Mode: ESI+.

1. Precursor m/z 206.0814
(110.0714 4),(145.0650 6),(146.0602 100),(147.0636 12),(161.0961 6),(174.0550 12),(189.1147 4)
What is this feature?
Likely formula C11H11NO3 ([M+H]+, ion C11H12NO3+). Confidence 0.95. Retention time: 2.8 min.
Peaks: 145.0650: C10H9O+ (CH3NO2 lost); 146.0602: C9H8NO+ (C2H4O2 lost); 174.0550: C10H8NO2+ (CH4O lost)
Chance of each structure for C11H11NO3 [M+H]+: Methyl oxindole-3-acetate, COC(=O)CC1C(=O)Nc2ccccc21 0.40; something else 0.60

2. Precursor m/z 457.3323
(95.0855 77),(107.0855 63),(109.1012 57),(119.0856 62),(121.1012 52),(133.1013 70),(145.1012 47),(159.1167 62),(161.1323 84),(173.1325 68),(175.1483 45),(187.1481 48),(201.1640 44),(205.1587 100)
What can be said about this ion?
Level 3: related to the [M+H]+ ion of 3-Hydroxy-11-ursen-28,13-olide, CC1CCC23CCC4(C)C5(C)CCC6C(C)(C)C(O)CCC6(C)C5C=CC4(OC2=O)C3C1C, with +O -CH2 (+1.9793 Da). Likely C29H44O4, observed as [M+H]+. The formula is firmer than the structure. Retention time: 4.2 min.
Peaks: 95.0855: C7H11+; 107.0855: C8H11+; 109.1012: C8H13+; 119.0856: C9H11+; 121.1012: C9H13+; 133.1013: C10H13+; 145.1012: C11H13+; 159.1167: C12H15+; 161.1323: C12H17+; 173.1325: C13H17+; 175.1483: C13H19+; 187.1481: C14H19+; 201.1640: C15H21+; 205.1587: C14H21O+

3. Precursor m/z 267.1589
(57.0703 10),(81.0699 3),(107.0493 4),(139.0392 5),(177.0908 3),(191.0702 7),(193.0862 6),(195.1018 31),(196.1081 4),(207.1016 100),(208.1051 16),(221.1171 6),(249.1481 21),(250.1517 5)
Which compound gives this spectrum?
Likely formula C15H22O4 ([M+H]+, ion C15H23O4+). Confidence 0.96. Retention time: 4.5 min.
Peaks: 57.0703: C4H9+; 139.0392: C7H7O3+ (C8H16O lost); 193.0862: C11H13O3+ (C4H10O lost); 195.1018: C11H15O3+ (C4H8O lost); 207.1016: C12H15O3+ (C3H8O lost); 221.1171: C13H17O3+ (C2H6O lost); 249.1481: C15H21O3+ (H2O lost)

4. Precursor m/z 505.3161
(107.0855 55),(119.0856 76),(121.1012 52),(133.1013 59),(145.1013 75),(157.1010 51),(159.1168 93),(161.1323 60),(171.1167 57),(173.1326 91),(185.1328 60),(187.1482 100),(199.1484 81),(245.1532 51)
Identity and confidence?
Likely formula C29H44O7 ([M+H]+, ion C29H45O7+). Confidence 0.71. Retention time: 3.5 min.
Peaks: 107.0855: C8H11+; 119.0856: C9H11+; 121.1012: C9H13+; 133.1013: C10H13+; 145.1013: C11H13+; 157.1010: C12H13+; 159.1168: C12H15+; 161.1323: C12H17+; 171.1167: C13H15+; 173.1326: C13H17+; 185.1328: C14H17+; 187.1482: C14H19+; 199.1484: C15H19+; 245.1532: C16H21O2+

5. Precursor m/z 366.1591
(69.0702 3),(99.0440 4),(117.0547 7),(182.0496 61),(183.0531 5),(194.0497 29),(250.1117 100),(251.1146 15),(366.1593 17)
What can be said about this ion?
Likely formula C16H23N5O3S ([M+H]+, ion C16H24N5O3S+). Confidence 0.94. Retention time: 3.9 min.
Peaks: 99.0440: C5H7O2+; 117.0547: C5H9O3+; 182.0496: C6H8N5S+ (C10H16O3 lost); 194.0497: C7H8N5S+ (C9H16O3 lost); 250.1117: C11H16N5S+ (C5H8O3 lost); 366.1593: C16H24N5O3S+ (precursor)
Chance of each structure for C16H23N5O3S [M+H]+: CSc1nc(NCC=C(C)C)c2ncn(C3CC(O)C(CO)O3)c2n1 (in silico) 0.19; something else 0.81

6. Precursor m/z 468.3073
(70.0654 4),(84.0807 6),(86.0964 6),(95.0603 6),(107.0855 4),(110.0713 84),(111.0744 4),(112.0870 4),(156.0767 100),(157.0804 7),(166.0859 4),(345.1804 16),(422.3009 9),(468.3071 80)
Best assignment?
Likely formula C24H41N3O6 ([M+H]+, ion C24H42N3O6+). Confidence 0.92. Retention time: 3.2 min.
Peaks: 70.0654: C4H8N+; 84.0807: C5H10N+; 86.0964: C5H12N+; 95.0603: C5H7N2+; 110.0713: C5H8N3+; 156.0767: C6H10N3O2+; 166.0859: C9H12NO2+; 422.3009: C23H40N3O4+ (CH2O2 lost); 468.3071: C24H42N3O6+ (precursor)

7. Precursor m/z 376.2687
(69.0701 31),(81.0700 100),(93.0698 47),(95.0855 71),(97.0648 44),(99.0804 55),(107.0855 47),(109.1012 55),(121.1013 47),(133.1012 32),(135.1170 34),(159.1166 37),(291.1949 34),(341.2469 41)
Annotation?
Composition C19H38NO6+; not identified further. Confidence 1.00. Retention time: 3.6 min.
Peaks: 69.0701: C5H9+; 81.0700: C6H9+; 93.0698: C7H9+; 95.0855: C7H11+; 97.0648: C6H9O+; 99.0804: C6H11O+; 107.0855: C8H11+; 109.1012: C8H13+; 121.1013: C9H13+; 133.1012: C10H13+; 135.1170: C10H15+; 159.1166: C12H15+; 291.1949: C18H27O3+ (CH11NO3 lost)

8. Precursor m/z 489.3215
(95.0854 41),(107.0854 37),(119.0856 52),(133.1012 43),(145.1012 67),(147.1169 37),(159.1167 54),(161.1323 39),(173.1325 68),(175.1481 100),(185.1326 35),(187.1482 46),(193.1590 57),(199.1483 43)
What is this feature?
Composition C29H45O6+; not identified further. Confidence 0.96. Retention time: 3.8 min.
Peaks: 95.0854: C7H11+; 107.0854: C8H11+; 119.0856: C9H11+; 133.1012: C10H13+; 145.1012: C11H13+; 147.1169: C11H15+; 159.1167: C12H15+; 161.1323: C12H17+; 173.1325: C13H17+; 175.1481: C13H19+; 185.1326: C14H17+; 187.1482: C14H19+; 193.1590: C13H21O+; 199.1483: C15H19+
Chance of each structure for C29H44O6 [M+H]+: CC1(C)CCC2(C(=O)O)CCC3=C(CCC4C3(C)CCC3C4(C)CC(O)C(O)C3(C)C(=O)O)C2C1 0.21; something else 0.79

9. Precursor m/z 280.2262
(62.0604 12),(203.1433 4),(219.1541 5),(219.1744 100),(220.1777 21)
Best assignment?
Likely formula C17H29NO2 ([M+H]+, ion C17H30NO2+). Class: Benzene and substituted derivatives. Confidence 0.96. Retention time: 3.5 min.
Peaks: 62.0604: C2H8NO+; 219.1744: C15H23O+ (C2H7NO lost)
Chance of each structure for C17H29NO2 [M+H]+: 2,6-ditert-butyl-4-[(2-hydroxyethylamino)methyl]phenol, CC(C)(C)c1cc(CNCCO)cc(C(C)(C)C)c1O 0.35; something else 0.65

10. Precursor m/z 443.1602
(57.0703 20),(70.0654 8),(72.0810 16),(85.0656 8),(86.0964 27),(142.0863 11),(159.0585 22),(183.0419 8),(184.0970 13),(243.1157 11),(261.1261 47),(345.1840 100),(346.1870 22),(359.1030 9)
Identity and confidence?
Likely formula C16H31N2O8PS ([M+H]+, ion C16H32N2O8PS+). Class: Carboxylic acids and derivatives. Confidence 0.91. Retention time: 2.8 min.
Peaks: 57.0703: C4H9+; 70.0654: C4H8N+; 72.0810: C4H10N+; 85.0656: C5H9O+; 86.0964: C5H12N+; 142.0863: C7H12NO2+; 159.0585: C6H11N2OS+; 184.0970: C9H14NO3+; 345.1840: C16H29N2O4S+ (H3PO4 lost); 359.1030: C11H24N2O7PS+ (C5H8O lost)

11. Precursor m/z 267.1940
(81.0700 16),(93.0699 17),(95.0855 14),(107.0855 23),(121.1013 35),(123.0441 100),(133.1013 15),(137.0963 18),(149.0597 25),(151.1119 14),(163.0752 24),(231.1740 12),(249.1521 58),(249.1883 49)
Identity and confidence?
Composition C16H27O3+; not identified further. Confidence 0.99. Retention time: 3.9 min.
Peaks: 81.0700: C6H9+ (C10H18O3 lost); 93.0699: C7H9+ (C9H18O3 lost); 95.0855: C7H11+ (C9H16O3 lost); 107.0855: C8H11+ (C8H16O3 lost); 121.1013: C9H13+ (C7H14O3 lost); 123.0441: C7H7O2+ (C9H20O lost); 133.1013: C10H13+ (C6H14O3 lost); 137.0963: C9H13O+ (C7H14O2 lost); 151.1119: C10H15O+ (C6H12O2 lost); 231.1740: C16H23O+ (2 H2O lost)

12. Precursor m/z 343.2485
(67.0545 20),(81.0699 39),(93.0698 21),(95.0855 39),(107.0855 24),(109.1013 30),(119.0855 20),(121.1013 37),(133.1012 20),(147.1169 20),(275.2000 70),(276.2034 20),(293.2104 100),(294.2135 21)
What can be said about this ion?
Likely formula C19H34O5 ([M+H]+, ion C19H35O5+). Confidence 0.90. Retention time: 4.4 min.
Peaks: 67.0545: C5H7+; 81.0699: C6H9+; 93.0698: C7H9+; 95.0855: C7H11+; 107.0855: C8H11+; 109.1013: C8H13+; 119.0855: C9H11+; 121.1013: C9H13+; 133.1012: C10H13+; 147.1169: C11H15+ (C8H20O5 lost); 275.2000: C18H27O2+ (CH8O3 lost); 293.2104: C18H29O3+ (CH6O2 lost)
Chance of each structure for C19H34O5 [M+H]+: 13-Hydroxy-9-methoxy-10-oxo-11-octadecenoic acid, CCCCCC(O)C=CC(=O)C(CCCCCCCC(=O)O)OC 0.09; something else 0.91

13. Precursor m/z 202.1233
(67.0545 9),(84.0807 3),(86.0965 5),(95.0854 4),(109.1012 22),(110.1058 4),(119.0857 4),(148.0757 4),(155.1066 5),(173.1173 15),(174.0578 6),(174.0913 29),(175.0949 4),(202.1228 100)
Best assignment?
Composition C13H16NO+; not identified further. Confidence 0.92. Retention time: 2.6 min.
Peaks: 67.0545: C5H7+ (C8H9NO lost); 84.0807: C5H10N+ (C8H6O lost); 86.0965: C5H12N+ (C8H4O lost); 95.0854: C7H11+ (C6H5NO lost); 109.1012: C8H13+ (C5H3NO lost); 119.0857: C9H11+ (C4H5NO lost); 148.0757: C9H10NO+ (C4H6 lost); 174.0913: C11H12NO+ (C2H4 lost); 202.1228: C13H16NO+ (precursor)

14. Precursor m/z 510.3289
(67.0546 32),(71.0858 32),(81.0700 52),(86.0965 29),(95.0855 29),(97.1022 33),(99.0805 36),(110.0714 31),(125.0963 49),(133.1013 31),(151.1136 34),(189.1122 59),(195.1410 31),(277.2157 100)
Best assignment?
Composition C24H48NO10+; not identified further. Confidence 0.90. Retention time: 3.6 min.
Peaks: 67.0546: C5H7+; 71.0858: C5H11+; 81.0700: C6H9+; 95.0855: C7H11+; 97.1022: C7H13+; 99.0805: C6H11O+; 125.0963: C8H13O+; 133.1013: C10H13+; 189.1122: C9H17O4+; 277.2157: C18H29O2+

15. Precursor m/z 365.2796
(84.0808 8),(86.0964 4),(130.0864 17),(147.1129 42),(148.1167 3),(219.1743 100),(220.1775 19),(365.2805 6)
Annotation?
Likely formula C21H36N2O3 ([M+H]+, ion C21H37N2O3+). Confidence 0.99. Retention time: 3.2 min.
Peaks: 84.0808: C5H10N+; 86.0964: C5H12N+; 130.0864: C6H12NO2+; 147.1129: C6H15N2O2+; 219.1743: C15H23O+ (C6H14N2O2 lost); 365.2805: C21H37N2O3+ (precursor)
Chance of each structure for C21H36N2O3 [M+H]+: CC(C)(C)c1cc(CNCCCCC(N)C(=O)O)cc(C(C)(C)C)c1O (in silico) 0.20; something else 0.80

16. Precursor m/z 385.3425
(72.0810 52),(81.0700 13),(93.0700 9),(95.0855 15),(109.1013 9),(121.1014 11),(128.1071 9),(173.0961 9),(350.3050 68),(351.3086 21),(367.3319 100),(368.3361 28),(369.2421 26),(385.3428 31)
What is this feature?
Likely formula C22H44N2O3 ([M+H]+, ion C22H45N2O3+). Confidence 0.95. Retention time: 4.2 min.
Peaks: 72.0810: C4H10N+; 81.0700: C6H9+; 93.0700: C7H9+; 95.0855: C7H11+; 109.1013: C8H13+; 121.1014: C9H13+; 128.1071: C7H14NO+; 173.0961: C12H13O+; 350.3050: C22H40NO2+ (H2O + NH3 lost); 367.3319: C22H43N2O2+ (H2O lost); 385.3428: C22H45N2O3+ (precursor)

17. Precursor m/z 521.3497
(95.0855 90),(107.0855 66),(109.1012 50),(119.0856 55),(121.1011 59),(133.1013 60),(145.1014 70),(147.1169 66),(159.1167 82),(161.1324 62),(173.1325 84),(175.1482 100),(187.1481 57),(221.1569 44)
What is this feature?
Likely formula C30H48O7 ([M+H]+, ion C30H49O7+). Confidence 0.98. Retention time: 3.8 min.
Peaks: 95.0855: C7H11+; 107.0855: C8H11+; 109.1012: C8H13+; 119.0856: C9H11+; 121.1011: C9H13+; 133.1013: C10H13+; 145.1014: C11H13+; 147.1169: C11H15+; 159.1167: C12H15+; 161.1324: C12H17+; 173.1325: C13H17+; 175.1482: C13H19+; 187.1481: C14H19+

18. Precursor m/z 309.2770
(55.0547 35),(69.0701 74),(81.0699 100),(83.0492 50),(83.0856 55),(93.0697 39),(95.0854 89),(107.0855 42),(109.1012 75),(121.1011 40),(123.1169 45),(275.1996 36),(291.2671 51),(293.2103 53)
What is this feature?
Composition C20H37O2+; not identified further. Confidence 1.00. Retention time: 3.8 min.
Peaks: 55.0547: C4H7+; 69.0701: C5H9+; 81.0699: C6H9+; 83.0492: C5H7O+; 83.0856: C6H11+; 93.0697: C7H9+; 95.0854: C7H11+; 107.0855: C8H11+; 109.1012: C8H13+; 121.1011: C9H13+ (C11H24O2 lost); 123.1169: C9H15+ (C11H22O2 lost); 291.2671: C20H35O+ (H2O lost)

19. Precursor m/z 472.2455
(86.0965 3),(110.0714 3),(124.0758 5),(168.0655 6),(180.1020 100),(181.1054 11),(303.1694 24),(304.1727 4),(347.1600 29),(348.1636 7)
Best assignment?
Unknown. Retention time: 3.3 min.

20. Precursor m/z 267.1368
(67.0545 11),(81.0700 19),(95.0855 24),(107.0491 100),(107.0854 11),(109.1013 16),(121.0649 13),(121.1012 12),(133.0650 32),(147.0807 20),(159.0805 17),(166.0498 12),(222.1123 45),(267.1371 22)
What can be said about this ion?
Composition C18H19O2+; not identified further. Confidence 0.93. Retention time: 3.3 min.
Peaks: 67.0545: C5H7+; 81.0700: C6H9+ (C12H10O2 lost); 95.0855: C7H11+ (C11H8O2 lost); 107.0491: C7H7O+ (C11H12O lost); 107.0854: C8H11+ (C10H8O2 lost); 109.1013: C8H13+ (C10H6O2 lost); 121.0649: C8H9O+ (C10H10O lost); 121.1012: C9H13+ (C9H6O2 lost); 133.0650: C9H9O+ (C9H10O lost); 147.0807: C10H11O+ (C8H8O lost); 159.0805: C11H11O+ (C7H8O lost); 267.1371: C18H19O2+ (precursor)

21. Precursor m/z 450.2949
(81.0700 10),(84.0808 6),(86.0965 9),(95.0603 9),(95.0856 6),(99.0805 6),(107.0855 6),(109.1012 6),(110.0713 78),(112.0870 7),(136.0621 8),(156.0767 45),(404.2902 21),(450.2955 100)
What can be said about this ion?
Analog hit: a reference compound | CC12CCC(O)CC1CCC1C2C(O)CC2(C)C1CCC2(O)C(CO)NC(Cc1cnc[nH]1)C(=O)O | [M+H]+ | delta -56.0262 | -C3H4O. Formula C24H39N3O5, [M+H]+. Treat the relationship as a lead only. Retention time: 3.4 min.
Peaks: 81.0700: C6H9+; 95.0603: C5H7N2+; 95.0856: C7H11+; 107.0855: C8H11+; 109.1012: C8H13+; 110.0713: C5H8N3+; 112.0870: C5H10N3+; 156.0767: C6H10N3O2+; 404.2902: C23H38N3O3+ (CH2O2 lost); 450.2955: C24H40N3O5+ (precursor)

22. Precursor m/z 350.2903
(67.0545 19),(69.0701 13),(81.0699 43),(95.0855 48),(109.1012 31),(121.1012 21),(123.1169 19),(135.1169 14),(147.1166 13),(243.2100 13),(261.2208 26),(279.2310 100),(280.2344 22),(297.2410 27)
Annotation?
Likely formula C18H36O5 ([M+NH4]+, ion C18H40NO5+). Confidence 0.95. Retention time: 3.8 min.
Peaks: 67.0545: C5H7+; 69.0701: C5H9+; 81.0699: C6H9+; 95.0855: C7H11+; 109.1012: C8H13+; 121.1012: C9H13+; 123.1169: C9H15+; 135.1169: C10H15+; 147.1166: C11H15+; 261.2208: C18H29O+ (H11NO4 lost); 279.2310: C18H31O2+ (H9NO3 lost); 297.2410: C18H33O3+ (2 H2O + NH3 lost)
Chance of each structure for C18H36O5 [M+NH4]+: Isophloionolic acid, O=C(O)CCCCCCCC(O)C(O)CCCCCCCCO 0.19; something else 0.81

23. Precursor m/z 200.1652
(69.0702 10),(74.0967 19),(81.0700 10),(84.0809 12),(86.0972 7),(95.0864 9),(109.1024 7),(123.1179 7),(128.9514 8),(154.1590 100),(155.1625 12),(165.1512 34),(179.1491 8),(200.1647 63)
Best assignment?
Likely formula C11H21NO2 ([M+H]+, ion C11H22NO2+). Class: Carboxylic acids and derivatives. Confidence 0.94. Retention time: 2.8 min.
Peaks: 69.0702: C5H9+ (C6H13NO2 lost); 74.0967: C4H12N+ (C7H10O2 lost); 81.0700: C6H9+ (C5H13NO2 lost); 84.0809: C5H10N+ (C6H12O2 lost); 86.0972: C5H12N+ (C6H10O2 lost); 95.0864: C7H11+ (C4H11NO2 lost); 109.1024: C8H13+ (C3H9NO2 lost); 123.1179: C9H15+ (C2H7NO2 lost); 154.1590: C10H20N+ (CH2O2 lost); 200.1647: C11H22NO2+ (precursor)

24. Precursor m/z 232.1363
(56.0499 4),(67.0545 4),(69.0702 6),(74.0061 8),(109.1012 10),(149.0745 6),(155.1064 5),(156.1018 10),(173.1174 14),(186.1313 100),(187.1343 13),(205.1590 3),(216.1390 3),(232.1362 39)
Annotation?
Likely formula C11H21NO2S ([M+H]+, ion C11H22NO2S+). Confidence 0.98. Retention time: 3.3 min.
Peaks: 67.0545: C5H7+ (C6H15NO2S lost); 69.0702: C5H9+ (C6H13NO2S lost); 74.0061: C2H4NS+ (C9H18O2 lost); 109.1012: C8H13+ (C3H9NO2S lost); 155.1064: C9H15O2+ (C2H7NS lost); 156.1018: C8H14NO2+ (C3H8S lost); 186.1313: C10H20NS+ (CH2O2 lost); 232.1362: C11H22NO2S+ (precursor)

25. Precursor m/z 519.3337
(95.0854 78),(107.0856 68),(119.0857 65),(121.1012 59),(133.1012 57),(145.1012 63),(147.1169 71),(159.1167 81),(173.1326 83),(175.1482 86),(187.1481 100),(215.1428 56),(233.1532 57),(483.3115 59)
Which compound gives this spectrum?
Best ion formula, uncertain: C30H47O7+. Confidence 0.88. Retention time: 3.9 min.
Peaks: 95.0854: C7H11+; 107.0856: C8H11+; 119.0857: C9H11+; 121.1012: C9H13+; 133.1012: C10H13+; 145.1012: C11H13+; 147.1169: C11H15+; 159.1167: C12H15+; 173.1326: C13H17+; 175.1482: C13H19+; 187.1481: C14H19+; 215.1428: C15H19O+; 233.1532: C15H21O2+; 483.3115: C30H43O5+ (2 H2O lost)

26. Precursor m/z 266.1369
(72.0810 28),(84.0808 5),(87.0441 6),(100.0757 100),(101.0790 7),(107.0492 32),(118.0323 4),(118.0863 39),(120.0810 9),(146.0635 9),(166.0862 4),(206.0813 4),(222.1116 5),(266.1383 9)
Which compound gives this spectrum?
Composition C14H20NO4+; not identified further. Confidence 1.00. Retention time: 2.5 min.
Peaks: 72.0810: C4H10N+ (C10H10O4 lost); 84.0808: C5H10N+ (C9H10O4 lost); 87.0441: C4H7O2+ (C10H13NO2 lost); 100.0757: C5H10NO+ (C9H10O3 lost); 107.0492: C7H7O+ (C7H13NO3 lost); 118.0863: C5H12NO2+ (C9H8O2 lost); 120.0810: C8H10N+ (C6H10O4 lost); 166.0862: C9H12NO2+ (C5H8O2 lost); 206.0813: C11H12NO3+ (C3H8O lost); 222.1116: C12H16NO3+ (C2H4O lost); 266.1383: C14H20NO4+ (precursor)

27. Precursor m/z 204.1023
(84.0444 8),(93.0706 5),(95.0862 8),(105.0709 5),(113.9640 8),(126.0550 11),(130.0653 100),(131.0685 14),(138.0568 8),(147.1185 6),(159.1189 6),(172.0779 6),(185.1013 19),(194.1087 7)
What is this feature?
Likely formula C12H13NO2 ([M+H]+, ion C12H14NO2+). Confidence 0.90. Retention time: 4.2 min.
Peaks: 84.0444: C4H6NO+ (C8H8O lost); 93.0706: C7H9+ (C5H5NO2 lost); 95.0862: C7H11+ (C5H3NO2 lost); 105.0709: C8H9+ (C4H5NO2 lost); 126.0550: C6H8NO2+ (C6H6 lost); 130.0653: C9H8N+ (C3H6O2 lost)
Chance of each structure for C12H13NO2 [M+H]+: Ethyl 3-indoleacetate, CCOC(=O)Cc1c[nH]c2ccccc12 0.26; Methyl 3-(1H-indol-3-yl)propanoate, COC(=O)CCc1c[nH]c2ccccc12 0.06; something else 0.68

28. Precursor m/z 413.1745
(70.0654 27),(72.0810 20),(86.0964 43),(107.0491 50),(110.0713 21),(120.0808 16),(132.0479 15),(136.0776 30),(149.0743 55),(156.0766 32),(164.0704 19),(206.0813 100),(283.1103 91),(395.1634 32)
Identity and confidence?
Likely formula C19H28N2O6S ([M+H]+, ion C19H29N2O6S+). Confidence 0.98. Retention time: 2.9 min.
Peaks: 70.0654: C4H8N+; 72.0810: C4H10N+; 86.0964: C5H12N+; 107.0491: C7H7O+; 120.0808: C8H10N+; 132.0479: C5H10NOS+; 149.0743: C5H13N2OS+; 164.0704: C9H10NO2+; 206.0813: C11H12NO3+; 395.1634: C19H27N2O5S+ (H2O lost)
Chance of each structure for C19H28N2O6S [M+H]+: CC(C)(CO)C(O)C(=O)NCCC(=O)NCCSC(=O)Cc1ccc(O)cc1 (in silico) 0.17; something else 0.83

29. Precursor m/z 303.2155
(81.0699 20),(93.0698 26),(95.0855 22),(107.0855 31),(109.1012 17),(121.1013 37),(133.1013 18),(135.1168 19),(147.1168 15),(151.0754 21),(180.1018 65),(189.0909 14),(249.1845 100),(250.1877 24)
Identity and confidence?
Likely formula C16H30O5 ([M+H]+, ion C16H31O5+). Confidence 0.95. Retention time: 3.9 min.
Peaks: 81.0699: C6H9+; 93.0698: C7H9+; 95.0855: C7H11+; 107.0855: C8H11+ (C8H20O5 lost); 109.1012: C8H13+ (C8H18O5 lost); 121.1013: C9H13+ (C7H18O5 lost); 133.1013: C10H13+ (C6H18O5 lost); 135.1168: C10H15+ (C6H16O5 lost); 147.1168: C11H15+ (C5H16O5 lost); 151.0754: C9H11O2+ (C7H20O3 lost); 249.1845: C16H25O2+ (3 H2O lost)

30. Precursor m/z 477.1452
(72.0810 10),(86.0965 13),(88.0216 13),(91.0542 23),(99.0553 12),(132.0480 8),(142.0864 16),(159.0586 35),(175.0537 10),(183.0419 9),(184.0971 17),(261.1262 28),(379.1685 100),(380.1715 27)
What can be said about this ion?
Likely formula C19H29N2O8PS ([M+H]+, ion C19H30N2O8PS+). Class: Carboxylic acids and derivatives. Confidence 0.97. Retention time: 3.0 min.
Peaks: 72.0810: C4H10N+; 86.0965: C5H12N+; 88.0216: C3H6NS+; 91.0542: C7H7+; 99.0553: C4H7N2O+; 132.0480: C5H10NOS+; 142.0864: C7H12NO2+; 159.0586: C6H11N2OS+; 184.0971: C9H14NO3+; 379.1685: C19H27N2O4S+ (H3PO4 lost)
Chance of each structure for C19H29N2O8PS [M+H]+: CC(C)(COP(=O)(O)O)C(O)C(=O)NCCC(=O)NCCSC(=O)Cc1ccccc1 (in silico) 0.22; something else 0.78

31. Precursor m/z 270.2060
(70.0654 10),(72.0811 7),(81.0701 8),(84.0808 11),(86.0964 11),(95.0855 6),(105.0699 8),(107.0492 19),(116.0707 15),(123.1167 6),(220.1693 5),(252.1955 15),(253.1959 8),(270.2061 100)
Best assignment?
Composition C15H28NO3+; not identified further. Confidence 0.99. Retention time: 2.5 min.
Peaks: 70.0654: C4H8N+; 72.0811: C4H10N+ (C11H18O3 lost); 81.0701: C6H9+ (C9H19NO3 lost); 84.0808: C5H10N+ (C10H18O3 lost); 86.0964: C5H12N+ (C10H16O3 lost); 95.0855: C7H11+ (C8H17NO3 lost); 105.0699: C8H9+ (C7H19NO3 lost); 107.0492: C7H7O+ (C8H21NO2 lost); 116.0707: C5H10NO2+ (C10H18O lost); 123.1167: C9H15+ (C6H13NO3 lost); 220.1693: C14H22NO+ (CH6O2 lost); 252.1955: C15H26NO2+ (H2O lost); 270.2061: C15H28NO3+ (precursor)

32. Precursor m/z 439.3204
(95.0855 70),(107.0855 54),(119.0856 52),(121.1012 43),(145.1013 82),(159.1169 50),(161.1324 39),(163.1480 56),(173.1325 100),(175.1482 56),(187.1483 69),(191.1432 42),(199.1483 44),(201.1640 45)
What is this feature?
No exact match. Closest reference: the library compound, CC(=CCCC(C)C1CCC2(C)C3=CCC4C(C)(C)C(=O)CCC4(C)C3CCC12C)C(=O)O ([M+H]+ 455.3520), shifted by -16.0313 (-CH4). Formula C29H42O3, [M+H]+. The scaffold is a hypothesis. Retention time: 4.4 min.
Peaks: 95.0855: C7H11+; 107.0855: C8H11+; 119.0856: C9H11+; 121.1012: C9H13+; 145.1013: C11H13+; 159.1169: C12H15+; 161.1324: C12H17+; 163.1480: C12H19+; 173.1325: C13H17+; 175.1482: C13H19+; 187.1483: C14H19+; 191.1432: C13H19O+; 199.1483: C15H19+; 201.1640: C15H21+

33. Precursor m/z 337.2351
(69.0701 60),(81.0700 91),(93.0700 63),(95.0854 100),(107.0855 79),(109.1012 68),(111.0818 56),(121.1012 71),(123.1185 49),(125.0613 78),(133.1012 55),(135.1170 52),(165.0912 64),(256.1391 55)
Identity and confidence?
Unassigned. Retention time: 4.4 min.

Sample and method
Source: Mus musculus
MS platform: Q-Exactive
Preparation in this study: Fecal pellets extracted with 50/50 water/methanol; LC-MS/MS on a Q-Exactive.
Run details: setting: On counter; dose: 4 weeks; latitude and longitude as deposited: 32.84 N, 117.26 W; time: collection 1; extract: 50/50 water/methanol; cage: 11; treatment: room air control; genotype: LDLR knockout; medium: high-fat diet; material: feces
Title: Mouse Fecal Metabolites
Tags: Mouse, Fecal, Feces
